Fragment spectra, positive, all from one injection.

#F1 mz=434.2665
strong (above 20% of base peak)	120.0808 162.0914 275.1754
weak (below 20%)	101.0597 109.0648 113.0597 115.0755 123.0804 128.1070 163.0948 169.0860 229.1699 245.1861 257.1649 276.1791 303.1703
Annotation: Ion C23H36N3O5+, likely [M+H]+ of C23H35N3O5; structure open. Estimated probability 0.97. RT 295 s.
Annotated peaks: 303.1703 C17H23N2O3+ | 275.1754 C16H23N2O2+ | 257.1649 C16H21N2O+ | 245.1861 C12H25N2O3+ | 229.1699 C15H21N2+ | 169.0860 C9H13O3+ | 162.0914 C10H12NO+ | 128.1070 C7H14NO+ | 123.0804 C8H11O+ | 120.0808 C8H10N+ | 115.0755 C6H11O2+ | 113.0597 C6H9O2+ | 109.0648 C7H9O+ | 101.0597 C5H9O2+

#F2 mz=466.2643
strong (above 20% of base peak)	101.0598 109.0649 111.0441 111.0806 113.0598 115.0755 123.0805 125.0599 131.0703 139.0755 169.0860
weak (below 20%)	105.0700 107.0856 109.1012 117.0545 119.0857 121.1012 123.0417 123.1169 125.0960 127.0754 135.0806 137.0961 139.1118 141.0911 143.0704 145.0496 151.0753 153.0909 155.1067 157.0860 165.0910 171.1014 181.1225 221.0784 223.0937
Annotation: Ion C21H40NO10+, likely [M+NH4]+ of C21H36O10; structure open. Estimated probability 0.90. RT 326 s.
Annotated peaks: 181.1225 C11H17O2+ | 171.1014 C9H15O3+ | 169.0860 C9H13O3+ | 165.0910 C10H13O2+ | 157.0860 C8H13O3+ | 155.1067 C9H15O2+ | 153.0909 C9H13O2+ | 151.0753 C9H11O2+ | 145.0496 C6H9O4+ | 143.0704 C7H11O3+ | 141.0911 C8H13O2+ | 139.1118 C9H15O+ | 139.0755 C8H11O2+ | 137.0961 C9H13O+ | 135.0806 C9H11O+ | 131.0703 C6H11O3+ | 127.0754 C7H11O2+ | 125.0960 C8H13O+ | 125.0599 C7H9O2+ | 123.1169 C9H15+ | 123.0805 C8H11O+ | 121.1012 C9H13+ | 119.0857 C9H11+ | 117.0545 C5H9O3+ | 115.0755 C6H11O2+ | 113.0598 C6H9O2+ | 111.0806 C7H11O+ | 111.0441 C6H7O2+ | 109.1012 C8H13+ | 109.0649 C7H9O+ | 107.0856 C8H11+ | 105.0700 C8H9+ | 101.0598 C5H9O2+

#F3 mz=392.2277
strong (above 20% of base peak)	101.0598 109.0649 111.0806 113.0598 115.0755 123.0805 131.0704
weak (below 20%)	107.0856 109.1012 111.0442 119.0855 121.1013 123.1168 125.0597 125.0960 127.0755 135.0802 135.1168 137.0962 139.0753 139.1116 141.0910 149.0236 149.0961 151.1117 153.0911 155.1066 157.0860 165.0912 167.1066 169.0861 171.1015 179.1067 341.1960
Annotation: Ion C18H34NO8+, likely [M+NH4]+ of C18H30O8; structure open. Estimated probability 0.90. RT 330 s.
Annotated peaks: 179.1067 C11H15O2+ | 171.1015 C9H15O3+ | 169.0861 C9H13O3+ | 167.1066 C10H15O2+ | 165.0912 C10H13O2+ | 157.0860 C8H13O3+ | 155.1066 C9H15O2+ | 153.0911 C9H13O2+ | 151.1117 C10H15O+ | 149.0961 C10H13O+ | 149.0236 C8H5O3+ | 141.0910 C8H13O2+ | 139.1116 C9H15O+ | 139.0753 C8H11O2+ | 137.0962 C9H13O+ | 135.1168 C10H15+ | 135.0802 C9H11O+ | 131.0704 C6H11O3+ | 127.0755 C7H11O2+ | 125.0960 C8H13O+ | 125.0597 C7H9O2+ | 123.1168 C9H15+ | 123.0805 C8H11O+ | 121.1013 C9H13+ | 119.0855 C9H11+ | 115.0755 C6H11O2+ | 113.0598 C6H9O2+ | 111.0806 C7H11O+ | 111.0442 C6H7O2+ | 109.1012 C8H13+ | 109.0649 C7H9O+ | 107.0856 C8H11+ | 101.0598 C5H9O2+

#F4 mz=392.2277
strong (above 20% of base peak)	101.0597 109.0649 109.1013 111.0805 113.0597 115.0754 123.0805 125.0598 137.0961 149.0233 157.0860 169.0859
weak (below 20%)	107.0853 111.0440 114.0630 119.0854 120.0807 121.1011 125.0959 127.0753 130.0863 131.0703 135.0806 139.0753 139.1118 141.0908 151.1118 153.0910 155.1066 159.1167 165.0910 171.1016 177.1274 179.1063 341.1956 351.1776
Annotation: Ion C18H34NO8+, likely [M+NH4]+ of C18H30O8; structure open. Estimated probability 0.90. RT 292 s.
Annotated peaks: 179.1063 C11H15O2+ | 177.1274 C12H17O+ | 171.1016 C9H15O3+ | 169.0859 C9H13O3+ | 165.0910 C10H13O2+ | 159.1167 C12H15+ | 157.0860 C8H13O3+ | 155.1066 C9H15O2+ | 153.0910 C9H13O2+ | 151.1118 C10H15O+ | 149.0233 C8H5O3+ | 141.0908 C8H13O2+ | 139.1118 C9H15O+ | 139.0753 C8H11O2+ | 137.0961 C9H13O+ | 135.0806 C9H11O+ | 131.0703 C6H11O3+ | 127.0753 C7H11O2+ | 125.0959 C8H13O+ | 125.0598 C7H9O2+ | 123.0805 C8H11O+ | 121.1011 C9H13+ | 119.0854 C9H11+ | 115.0754 C6H11O2+ | 113.0597 C6H9O2+ | 111.0805 C7H11O+ | 111.0440 C6H7O2+ | 109.1013 C8H13+ | 109.0649 C7H9O+ | 107.0853 C8H11+ | 101.0597 C5H9O2+

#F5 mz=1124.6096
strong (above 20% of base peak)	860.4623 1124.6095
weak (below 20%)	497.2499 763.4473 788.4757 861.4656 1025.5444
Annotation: Unassigned. RT 282 s.

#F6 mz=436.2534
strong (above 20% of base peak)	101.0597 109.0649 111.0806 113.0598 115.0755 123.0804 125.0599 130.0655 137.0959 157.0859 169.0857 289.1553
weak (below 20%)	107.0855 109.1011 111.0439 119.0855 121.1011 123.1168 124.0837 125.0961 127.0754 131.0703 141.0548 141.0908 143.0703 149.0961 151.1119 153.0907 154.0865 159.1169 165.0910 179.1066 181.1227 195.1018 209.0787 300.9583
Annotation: Composition C20H38NO9+; not identified further. Estimated probability 0.91. RT 345 s.
Annotated peaks: 195.1018 C11H15O3+ | 181.1227 C11H17O2+ | 179.1066 C11H15O2+ | 169.0857 C9H13O3+ | 165.0910 C10H13O2+ | 159.1169 C12H15+ | 157.0859 C8H13O3+ | 154.0865 C8H12NO2+ | 153.0907 C9H13O2+ | 151.1119 C10H15O+ | 149.0961 C10H13O+ | 143.0703 C7H11O3+ | 141.0908 C8H13O2+ | 141.0548 C7H9O3+ | 137.0959 C9H13O+ | 131.0703 C6H11O3+ | 127.0754 C7H11O2+ | 125.0961 C8H13O+ | 125.0599 C7H9O2+ | 123.1168 C9H15+ | 123.0804 C8H11O+ | 121.1011 C9H13+ | 119.0855 C9H11+ | 115.0755 C6H11O2+ | 113.0598 C6H9O2+ | 111.0806 C7H11O+ | 111.0439 C6H7O2+ | 109.1011 C8H13+ | 109.0649 C7H9O+ | 107.0855 C8H11+ | 101.0597 C5H9O2+

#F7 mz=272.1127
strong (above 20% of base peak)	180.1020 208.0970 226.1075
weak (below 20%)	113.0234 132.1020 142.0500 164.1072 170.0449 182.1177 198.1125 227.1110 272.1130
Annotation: Ion C12H18NO6+, likely [M+H]+ of C12H17NO6; structure open. Estimated probability 0.96. RT 253 s.
Annotated peaks: 272.1130 precursor | 226.1075 C11H16NO4+ | 208.0970 C11H14NO3+ | 198.1125 C10H16NO3+ | 182.1177 C10H16NO2+ | 180.1020 C10H14NO2+ | 170.0449 C7H8NO4+ | 164.1072 C10H14NO+ | 142.0500 C6H8NO3+ | 132.1020 C6H14NO2+ | 113.0234 C5H5O3+

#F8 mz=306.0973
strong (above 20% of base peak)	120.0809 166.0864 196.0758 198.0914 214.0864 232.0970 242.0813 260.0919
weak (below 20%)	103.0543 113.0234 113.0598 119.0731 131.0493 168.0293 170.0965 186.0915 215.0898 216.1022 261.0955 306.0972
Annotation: Composition C15H16NO6+; not identified further. Estimated probability 1.00. RT 258 s.
Annotated peaks: 306.0972 precursor | 260.0919 C14H14NO4+ | 242.0813 C14H12NO3+ | 232.0970 C13H14NO3+ | 216.1022 C13H14NO2+ | 214.0864 C13H12NO2+ | 198.0914 C13H12NO+ | 196.0758 C13H10NO+ | 186.0915 C12H12NO+ | 170.0965 C12H12N+ | 168.0293 C7H6NO4+ | 166.0864 C9H12NO2+ | 131.0493 C9H7O+ | 120.0809 C8H10N+ | 113.0598 C6H9O2+ | 113.0234 C5H5O3+ | 103.0543 C8H7+

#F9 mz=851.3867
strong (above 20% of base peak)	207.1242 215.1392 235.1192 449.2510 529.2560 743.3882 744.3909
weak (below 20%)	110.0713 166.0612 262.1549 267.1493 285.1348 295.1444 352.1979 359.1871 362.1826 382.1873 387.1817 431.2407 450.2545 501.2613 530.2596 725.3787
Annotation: Unassigned. RT 236 s.

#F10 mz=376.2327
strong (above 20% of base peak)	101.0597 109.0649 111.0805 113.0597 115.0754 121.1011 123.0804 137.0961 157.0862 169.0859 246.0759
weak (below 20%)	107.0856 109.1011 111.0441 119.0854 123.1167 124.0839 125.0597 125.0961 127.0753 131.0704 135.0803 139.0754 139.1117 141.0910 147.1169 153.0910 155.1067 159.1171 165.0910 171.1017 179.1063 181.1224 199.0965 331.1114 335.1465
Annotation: Ion C18H34NO7+, likely [M+NH4]+ of C18H30O7; structure open. Estimated probability 0.95. RT 327 s.
Annotated peaks: 199.0965 C10H15O4+ | 181.1224 C11H17O2+ | 179.1063 C11H15O2+ | 171.1017 C9H15O3+ | 169.0859 C9H13O3+ | 165.0910 C10H13O2+ | 159.1171 C12H15+ | 157.0862 C8H13O3+ | 155.1067 C9H15O2+ | 153.0910 C9H13O2+ | 147.1169 C11H15+ | 141.0910 C8H13O2+ | 139.1117 C9H15O+ | 139.0754 C8H11O2+ | 137.0961 C9H13O+ | 135.0803 C9H11O+ | 131.0704 C6H11O3+ | 127.0753 C7H11O2+ | 125.0961 C8H13O+ | 125.0597 C7H9O2+ | 123.1167 C9H15+ | 123.0804 C8H11O+ | 121.1011 C9H13+ | 119.0854 C9H11+ | 115.0754 C6H11O2+ | 113.0597 C6H9O2+ | 111.0805 C7H11O+ | 111.0441 C6H7O2+ | 109.1011 C8H13+ | 109.0649 C7H9O+ | 107.0856 C8H11+ | 101.0597 C5H9O2+

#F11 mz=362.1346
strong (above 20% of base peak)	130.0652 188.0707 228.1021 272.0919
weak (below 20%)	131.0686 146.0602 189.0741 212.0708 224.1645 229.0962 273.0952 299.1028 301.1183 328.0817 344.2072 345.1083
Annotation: Composition C17H20N3O6+; not identified further. Estimated probability 0.99. RT 259 s.
Annotated peaks: 345.1083 C17H17N2O6+ | 301.1183 C16H17N2O4+ | 299.1028 C16H15N2O4+ | 272.0919 C15H14NO4+ | 228.1021 C14H14NO2+ | 212.0708 C13H10NO2+ | 188.0707 C11H10NO2+ | 146.0602 C9H8NO+ | 130.0652 C9H8N+

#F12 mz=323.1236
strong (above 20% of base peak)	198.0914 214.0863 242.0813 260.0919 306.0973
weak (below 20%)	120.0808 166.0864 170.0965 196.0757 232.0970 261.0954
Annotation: Composition C15H19N2O6+; not identified further. Estimated probability 1.00. RT 258 s.
Annotated peaks: 306.0973 C15H16NO6+ | 260.0919 C14H14NO4+ | 242.0813 C14H12NO3+ | 232.0970 C13H14NO3+ | 214.0863 C13H12NO2+ | 198.0914 C13H12NO+ | 196.0757 C13H10NO+ | 170.0965 C12H12N+ | 166.0864 C9H12NO2+ | 120.0808 C8H10N+

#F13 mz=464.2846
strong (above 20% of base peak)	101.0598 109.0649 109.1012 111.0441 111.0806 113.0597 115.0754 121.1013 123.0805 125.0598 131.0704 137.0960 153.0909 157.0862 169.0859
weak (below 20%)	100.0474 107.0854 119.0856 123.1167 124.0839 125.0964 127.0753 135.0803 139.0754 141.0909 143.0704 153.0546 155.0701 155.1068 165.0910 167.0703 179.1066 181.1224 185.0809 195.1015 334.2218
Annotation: Ion C22H42NO9+, likely [M+NH4]+ of C22H38O9; structure open. Estimated probability 0.90. RT 369 s.
Annotated peaks: 334.2218 C16H32NO6+ | 195.1015 C11H15O3+ | 185.0809 C9H13O4+ | 181.1224 C11H17O2+ | 179.1066 C11H15O2+ | 169.0859 C9H13O3+ | 167.0703 C9H11O3+ | 165.0910 C10H13O2+ | 157.0862 C8H13O3+ | 155.1068 C9H15O2+ | 155.0701 C8H11O3+ | 153.0909 C9H13O2+ | 153.0546 C8H9O3+ | 143.0704 C7H11O3+ | 141.0909 C8H13O2+ | 139.0754 C8H11O2+ | 137.0960 C9H13O+ | 135.0803 C9H11O+ | 131.0704 C6H11O3+ | 127.0753 C7H11O2+ | 125.0964 C8H13O+ | 125.0598 C7H9O2+ | 123.1167 C9H15+ | 123.0805 C8H11O+ | 121.1013 C9H13+ | 119.0856 C9H11+ | 115.0754 C6H11O2+ | 113.0597 C6H9O2+ | 111.0806 C7H11O+ | 111.0441 C6H7O2+ | 109.1012 C8H13+ | 109.0649 C7H9O+ | 107.0854 C8H11+ | 101.0598 C5H9O2+

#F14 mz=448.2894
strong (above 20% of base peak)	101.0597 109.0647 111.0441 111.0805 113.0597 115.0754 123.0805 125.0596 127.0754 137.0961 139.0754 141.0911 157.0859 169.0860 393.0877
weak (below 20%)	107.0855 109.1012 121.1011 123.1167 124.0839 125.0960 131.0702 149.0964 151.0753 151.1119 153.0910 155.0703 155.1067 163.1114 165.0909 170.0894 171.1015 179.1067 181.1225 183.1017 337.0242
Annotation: Ion C22H42NO8+, likely [M+NH4]+ of C22H38O8; structure open. Estimated probability 0.97. RT 353 s.
Annotated peaks: 183.1017 C10H15O3+ | 181.1225 C11H17O2+ | 179.1067 C11H15O2+ | 171.1015 C9H15O3+ | 169.0860 C9H13O3+ | 165.0909 C10H13O2+ | 163.1114 C11H15O+ | 157.0859 C8H13O3+ | 155.1067 C9H15O2+ | 155.0703 C8H11O3+ | 153.0910 C9H13O2+ | 151.1119 C10H15O+ | 151.0753 C9H11O2+ | 149.0964 C10H13O+ | 141.0911 C8H13O2+ | 139.0754 C8H11O2+ | 137.0961 C9H13O+ | 131.0702 C6H11O3+ | 127.0754 C7H11O2+ | 125.0960 C8H13O+ | 125.0596 C7H9O2+ | 123.1167 C9H15+ | 123.0805 C8H11O+ | 121.1011 C9H13+ | 115.0754 C6H11O2+ | 113.0597 C6H9O2+ | 111.0805 C7H11O+ | 111.0441 C6H7O2+ | 109.1012 C8H13+ | 109.0647 C7H9O+ | 107.0855 C8H11+ | 101.0597 C5H9O2+

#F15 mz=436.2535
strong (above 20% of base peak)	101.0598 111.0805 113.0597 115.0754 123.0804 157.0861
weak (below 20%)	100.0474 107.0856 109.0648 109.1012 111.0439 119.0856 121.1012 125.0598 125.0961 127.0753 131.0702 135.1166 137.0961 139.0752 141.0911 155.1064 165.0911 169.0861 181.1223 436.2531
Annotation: Ion C20H38NO9+, likely [M+NH4]+ of C20H34O9; structure open. Estimated probability 0.91. RT 367 s.
Annotated peaks: 436.2531 precursor | 181.1223 C11H17O2+ | 169.0861 C9H13O3+ | 165.0911 C10H13O2+ | 157.0861 C8H13O3+ | 155.1064 C9H15O2+ | 141.0911 C8H13O2+ | 139.0752 C8H11O2+ | 137.0961 C9H13O+ | 135.1166 C10H15+ | 131.0702 C6H11O3+ | 127.0753 C7H11O2+ | 125.0961 C8H13O+ | 125.0598 C7H9O2+ | 123.0804 C8H11O+ | 121.1012 C9H13+ | 119.0856 C9H11+ | 115.0754 C6H11O2+ | 113.0597 C6H9O2+ | 111.0805 C7H11O+ | 111.0439 C6H7O2+ | 109.1012 C8H13+ | 109.0648 C7H9O+ | 107.0856 C8H11+ | 101.0598 C5H9O2+

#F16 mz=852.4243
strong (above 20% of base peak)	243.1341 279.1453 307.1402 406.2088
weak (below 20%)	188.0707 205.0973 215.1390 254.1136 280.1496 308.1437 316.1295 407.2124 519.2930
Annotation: Not annotated. RT 277 s.

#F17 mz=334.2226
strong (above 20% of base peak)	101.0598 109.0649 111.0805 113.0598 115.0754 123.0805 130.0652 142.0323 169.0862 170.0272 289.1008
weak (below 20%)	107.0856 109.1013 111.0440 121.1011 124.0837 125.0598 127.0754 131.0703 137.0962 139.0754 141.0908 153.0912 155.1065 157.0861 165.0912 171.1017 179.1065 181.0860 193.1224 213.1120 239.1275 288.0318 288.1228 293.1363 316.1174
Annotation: Composition C16H32NO6+; not identified further. Estimated probability 0.90. RT 246 s.
Annotated peaks: 239.1275 C13H19O4+ | 181.0860 C10H13O3+ | 179.1065 C11H15O2+ | 171.1017 C9H15O3+ | 169.0862 C9H13O3+ | 165.0912 C10H13O2+ | 157.0861 C8H13O3+ | 155.1065 C9H15O2+ | 153.0912 C9H13O2+ | 141.0908 C8H13O2+ | 139.0754 C8H11O2+ | 137.0962 C9H13O+ | 127.0754 C7H11O2+ | 125.0598 C7H9O2+ | 123.0805 C8H11O+ | 121.1011 C9H13+ | 115.0754 C6H11O2+ | 113.0598 C6H9O2+ | 111.0805 C7H11O+ | 111.0440 C6H7O2+ | 109.1013 C8H13+ | 109.0649 C7H9O+ | 107.0856 C8H11+ | 101.0598 C5H9O2+

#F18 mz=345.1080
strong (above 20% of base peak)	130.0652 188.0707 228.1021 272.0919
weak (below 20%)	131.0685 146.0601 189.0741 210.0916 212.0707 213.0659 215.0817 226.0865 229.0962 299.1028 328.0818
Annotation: Composition C17H17N2O6+; not identified further. Estimated probability 1.00. RT 258 s.
Annotated peaks: 328.0818 C17H14NO6+ | 299.1028 C16H15N2O4+ | 272.0919 C15H14NO4+ | 228.1021 C14H14NO2+ | 226.0865 C14H12NO2+ | 215.0817 C12H11N2O2+ | 213.0659 C12H9N2O2+ | 212.0707 C13H10NO2+ | 210.0916 C14H12NO+ | 188.0707 C11H10NO2+ | 146.0601 C9H8NO+ | 130.0652 C9H8N+

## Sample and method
Source: Streptomyces sp. BK042
Mass spectrometer: Q Exactive
Preparation in this study: Culture supernatant dried, extracted with methanol:water 1:1; reverse phase C18 LC-MS/MS on Q Exactive, positive electrospray ionization.
Sample: medium: R2A; extract: methanol-water (1:1); material: culture supernatant; method: C18 reverse phase, positive mode, Q Exactive; strain: Streptomyces sp. BK042
Study: Populus trees 153 microbial isolates
